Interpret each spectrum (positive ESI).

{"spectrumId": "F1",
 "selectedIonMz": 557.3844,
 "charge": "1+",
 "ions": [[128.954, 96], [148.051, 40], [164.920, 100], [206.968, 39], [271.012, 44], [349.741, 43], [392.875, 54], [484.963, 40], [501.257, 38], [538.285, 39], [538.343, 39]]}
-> No annotation. RT 39.8 min.

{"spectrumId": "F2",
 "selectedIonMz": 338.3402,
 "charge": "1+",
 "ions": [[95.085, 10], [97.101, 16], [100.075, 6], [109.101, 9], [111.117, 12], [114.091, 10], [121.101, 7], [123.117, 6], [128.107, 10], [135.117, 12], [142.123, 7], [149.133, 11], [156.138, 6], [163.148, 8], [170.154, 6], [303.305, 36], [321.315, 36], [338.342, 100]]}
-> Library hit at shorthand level: FA 22:1 amide | C22H43NO | [M+H]+. RT 37.4 min.
Annotated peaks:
m/z 97.101 C7H13+
m/z 109.101 C8H13+
m/z 111.117 C8H15+
m/z 114.091 C6H12NO+
m/z 121.101 C9H13+
m/z 123.117 C9H15+
m/z 128.107 C7H14NO+
m/z 135.117 C10H15+
m/z 142.123 C8H16NO+
m/z 149.133 C11H17+
m/z 156.138 C9H18NO+
m/z 163.148 C12H19+
m/z 170.154 C10H20NO+
m/z 303.305 C22H39+
m/z 321.315 C22H41O+
m/z 338.342 C22H44NO+ precursor

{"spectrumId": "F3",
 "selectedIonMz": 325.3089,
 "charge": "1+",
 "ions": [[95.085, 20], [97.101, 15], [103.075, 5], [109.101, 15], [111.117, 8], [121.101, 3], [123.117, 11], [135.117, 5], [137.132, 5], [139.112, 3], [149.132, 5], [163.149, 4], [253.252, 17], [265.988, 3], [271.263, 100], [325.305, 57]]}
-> Composition C21H41O2+; not identified further. RT 35.9 min.
Annotated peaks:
m/z 95.085 C7H11+
m/z 97.101 C7H13+
m/z 103.075 C5H11O2+
m/z 109.101 C8H13+
m/z 111.117 C8H15+
m/z 123.117 C9H15+
m/z 135.117 C10H15+
m/z 137.132 C10H17+
m/z 149.132 C11H17+
m/z 253.252 C17H33O+
m/z 271.263 C17H35O2+
Candidates, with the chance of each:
cyclobutyl heptadecanoate, CCCCCCCCCCCCCCCCC(=O)OC1CCC1 as [M+H]+ (0.18)
CCCCCCCCCCCCCCCCC(=O)OC(C)C(C)O as [M+H-H2O]+ (0.03)
something else (0.79)

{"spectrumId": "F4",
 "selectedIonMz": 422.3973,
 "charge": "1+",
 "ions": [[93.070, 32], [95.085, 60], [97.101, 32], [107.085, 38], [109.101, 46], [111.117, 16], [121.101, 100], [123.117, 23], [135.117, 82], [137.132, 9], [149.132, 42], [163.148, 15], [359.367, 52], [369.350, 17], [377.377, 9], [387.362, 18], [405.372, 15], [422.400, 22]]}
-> Best ion formula, uncertain: C27H52NO2+. RT 41.4 min.
Annotated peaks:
m/z 93.070 C7H9+
m/z 95.085 C7H11+
m/z 97.101 C7H13+
m/z 107.085 C8H11+
m/z 109.101 C8H13+
m/z 111.117 C8H15+
m/z 121.101 C9H13+
m/z 123.117 C9H15+
m/z 135.117 C10H15+
m/z 137.132 C10H17+
m/z 149.132 C11H17+
m/z 163.148 C12H19+
m/z 359.367 C26H47+
m/z 369.350 C27H45+
m/z 377.377 C26H49O+
m/z 387.362 C27H47O+
m/z 405.372 C27H49O2+
m/z 422.400 C27H52NO2+ precursor

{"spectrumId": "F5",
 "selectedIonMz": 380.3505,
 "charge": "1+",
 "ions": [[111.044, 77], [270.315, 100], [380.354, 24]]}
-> Likely formula C24H45NO2 ([M+H]+, ion C24H46NO2+). RT 39.6 min.
Annotated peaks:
m/z 111.044 C6H7O2+
m/z 270.315 C18H40N+
m/z 380.354 C24H46NO2+ precursor
Candidates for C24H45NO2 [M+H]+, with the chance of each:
CCCCCCCCCCCCCCCCCCNCc1ccc(CO)o1 (in silico) (0.23)
something else (0.77)

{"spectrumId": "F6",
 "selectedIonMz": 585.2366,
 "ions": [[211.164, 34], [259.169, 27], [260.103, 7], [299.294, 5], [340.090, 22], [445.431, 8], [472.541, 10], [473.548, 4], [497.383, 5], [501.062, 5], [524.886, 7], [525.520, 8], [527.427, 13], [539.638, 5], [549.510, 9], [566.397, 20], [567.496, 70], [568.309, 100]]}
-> No annotation. RT 40.5 min.

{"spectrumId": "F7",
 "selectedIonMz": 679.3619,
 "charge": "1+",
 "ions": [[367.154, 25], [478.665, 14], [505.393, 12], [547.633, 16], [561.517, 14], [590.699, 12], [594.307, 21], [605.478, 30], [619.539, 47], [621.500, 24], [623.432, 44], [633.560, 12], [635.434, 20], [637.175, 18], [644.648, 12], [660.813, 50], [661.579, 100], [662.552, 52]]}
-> No confident match or formula. RT 40.2 min.

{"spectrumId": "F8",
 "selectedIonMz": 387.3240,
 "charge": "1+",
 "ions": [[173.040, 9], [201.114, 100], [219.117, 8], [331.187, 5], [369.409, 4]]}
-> No confident match or formula. RT 39.5 min.

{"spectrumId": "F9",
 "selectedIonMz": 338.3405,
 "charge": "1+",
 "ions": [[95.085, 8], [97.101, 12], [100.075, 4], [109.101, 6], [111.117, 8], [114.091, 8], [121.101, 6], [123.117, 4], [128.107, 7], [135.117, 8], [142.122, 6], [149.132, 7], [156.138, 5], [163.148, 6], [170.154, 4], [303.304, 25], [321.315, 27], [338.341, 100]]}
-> Lipid FA 22:1 amide (C22H43NO, [M+H]+), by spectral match. Compound class: fatty acid amide. RT 38.5 min.
Annotated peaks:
m/z 97.101 C7H13+
m/z 109.101 C8H13+
m/z 111.117 C8H15+
m/z 114.091 C6H12NO+
m/z 121.101 C9H13+
m/z 123.117 C9H15+
m/z 128.107 C7H14NO+
m/z 135.117 C10H15+
m/z 142.122 C8H16NO+
m/z 149.132 C11H17+
m/z 156.138 C9H18NO+
m/z 163.148 C12H19+
m/z 170.154 C10H20NO+
m/z 303.304 C22H39+
m/z 321.315 C22H41O+
m/z 338.341 C22H44NO+ precursor

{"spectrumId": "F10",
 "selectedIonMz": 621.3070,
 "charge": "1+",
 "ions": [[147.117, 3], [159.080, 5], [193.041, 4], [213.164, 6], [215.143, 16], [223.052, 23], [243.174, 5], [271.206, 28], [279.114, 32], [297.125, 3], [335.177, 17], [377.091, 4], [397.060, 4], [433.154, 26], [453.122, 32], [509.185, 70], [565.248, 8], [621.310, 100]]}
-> Likely formula C33H50O7P2 ([M+H]+, ion C33H51O7P2+). Likely class: Benzene and substituted derivatives. RT 37.8 min.
Annotated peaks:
m/z 147.117 C11H15+
m/z 159.080 C11H11O+
m/z 213.164 C16H21+
m/z 215.143 C15H19O+
m/z 223.052 C11H12O3P+
m/z 243.174 C17H23O+
m/z 271.206 C19H27O+
m/z 279.114 C15H20O3P+
m/z 297.125 C15H22O4P+
m/z 335.177 C19H28O3P+
m/z 377.091 C15H23O7P2+
m/z 397.060 C17H19O7P2+
m/z 433.154 C19H31O7P2+
m/z 453.122 C21H27O7P2+
m/z 509.185 C25H35O7P2+
m/z 565.248 C29H43O7P2+
m/z 621.310 C33H51O7P2+ precursor
Candidates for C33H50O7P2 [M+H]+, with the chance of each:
CC(C)(C)c1ccc(OP2OCC3(CO2)COP(=O)(Oc2ccc(C(C)(C)C)cc2C(C)(C)C)OC3)c(C(C)(C)C)c1 (0.30)
CC(C)(C)c1ccc(OP2(=O)OCC3(CO2)COP(=O)(c2ccc(C(C)(C)C)cc2C(C)(C)C)OC3)c(C(C)(C)C)c1 (in silico) (0.04)
something else (0.66)

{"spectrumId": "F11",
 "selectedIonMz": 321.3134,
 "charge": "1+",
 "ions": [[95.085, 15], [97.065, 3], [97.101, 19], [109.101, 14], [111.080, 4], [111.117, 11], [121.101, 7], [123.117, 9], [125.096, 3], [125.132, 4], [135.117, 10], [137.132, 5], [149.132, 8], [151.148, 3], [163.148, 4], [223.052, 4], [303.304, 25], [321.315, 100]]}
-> Level 3: related to the [M+H-H2O]+ ion of Lactobacillic acid, CCCCCCC1CC1CCCCCCCCCC(=O)O, with +C3H6 (+42.0470 Da). (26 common, 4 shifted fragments) That gives C22H41O+. RT 37.6 min.
Annotated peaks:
m/z 95.085 C7H11+
m/z 97.065 C6H9O+
m/z 97.101 C7H13+
m/z 109.101 C8H13+
m/z 111.080 C7H11O+
m/z 111.117 C8H15+
m/z 121.101 C9H13+
m/z 123.117 C9H15+
m/z 125.096 C8H13O+
m/z 125.132 C9H17+
m/z 135.117 C10H15+
m/z 137.132 C10H17+
m/z 149.132 C11H17+
m/z 151.148 C11H19+
m/z 163.148 C12H19+
m/z 303.304 C22H39+
m/z 321.315 C22H41O+ precursor

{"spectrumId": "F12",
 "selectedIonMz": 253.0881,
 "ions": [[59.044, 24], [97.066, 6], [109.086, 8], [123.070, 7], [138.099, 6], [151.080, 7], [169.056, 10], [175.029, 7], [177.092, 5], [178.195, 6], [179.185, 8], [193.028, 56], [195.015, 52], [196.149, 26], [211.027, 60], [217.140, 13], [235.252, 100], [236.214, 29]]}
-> Not annotated. RT 35.7 min.

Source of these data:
Organism: Homo sapiens
Instrument: LTQ Orbitrap Velos
Time: 18 hours
Method: lipidomics, positive mode
Treatment: icMERS-CoV infection
Material: Calu-3 2B4 cells
Data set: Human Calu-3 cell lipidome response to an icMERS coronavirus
